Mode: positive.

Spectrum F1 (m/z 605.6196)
(587.6098) 11 "C41H79O+"
(338.3397) 5
(310.3096) 5
(265.2522) 10 "C18H33O+"
(247.2416) 5 "C18H31+"
(191.1793) 16 "C14H23+"
(177.1640) 7 "C13H21+"
(167.1427) 7 "C11H19O+"
(165.1634) 10 "C12H21+"
(163.1478) 11 "C12H19+"
(155.1175) 12
(153.1380) 6
(149.1321) 42 "C11H17+"
(139.1113) 6 "C9H15O+"
(137.1322) 29 "C10H17+"
(135.1165) 27 "C10H15+"
(127.1115) 6 "C8H15O+"
(125.1321) 10 "C9H17+"
(125.0957) 23 "C8H13O+"
(123.1165) 56 "C9H15+"
(121.1008) 37 "C9H13+"
(115.0749) 6 "C6H11O2+"
(111.1165) 36 "C8H15+"
(109.1008) 100 "C8H13+"
(107.0851) 20 "C8H11+"
(97.1007) 46 "C7H13+"
(95.0850) 58 "C7H11+"
(93.0694) 7 "C7H9+"
Assignment: Best ion formula, uncertain: C41H81O2+. Estimated probability 0.77. Observed at 66.3 min.

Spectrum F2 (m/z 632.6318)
(614.6222) 2
(368.3880) 3
(282.2786) 21 "C18H36NO+"
(265.2714) 4
(264.2679) 100 "C18H34N+"
(252.2683) 13 "C17H34N+"
Assignment: Cer 18:1;O2/24:0, C42H83NO3, [M+H-H2O]+; ceramide by its class-specific fragments. Double-bond positions are not determined. Observed at 66.5 min.

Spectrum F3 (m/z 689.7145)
(265.2515) 3
(247.2419) 2
(207.2084) 2
(205.1924) 2
(193.1954) 6 "C14H25+"
(191.1783) 3
(184.0722) 3
(179.1788) 5 "C13H23+"
(165.1634) 13 "C12H21+"
(163.1481) 5 "C12H19+"
(151.1477) 41 "C11H19+"
(149.1323) 9 "C11H17+"
(139.1477) 4 "C10H19+"
(139.1112) 2
(138.1278) 3
(137.1322) 34 "C10H17+"
(135.1165) 12 "C10H15+"
(127.1113) 10 "C8H15O+"
(125.1319) 20 "C9H17+"
(123.1165) 64 "C9H15+"
(121.1008) 16 "C9H13+"
(113.0964) 2
(111.1163) 53 "C8H15+"
(109.1008) 100 "C8H13+"
(107.0850) 8 "C8H11+"
(97.1006) 71 "C7H13+"
(95.0850) 71 "C7H11+"
(93.0694) 8 "C7H9+"
Assignment: Level 4: C47H92O2 | [M+H]+. Observed at 66.6 min.

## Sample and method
Source: Homo sapiens
Instrument: LTQ Orbitrap Velos
Sample: material: primary human microvascular endothelial cells; time: 12 h; treatment: mock infection; extract: MPLEx chloroform phase (lipids); method: lipidomics, positive mode, HSS T3 column, LTQ Orbitrap Velos
Study: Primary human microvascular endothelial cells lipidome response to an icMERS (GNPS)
Tags: omics, lipidomics, MERS-CoV
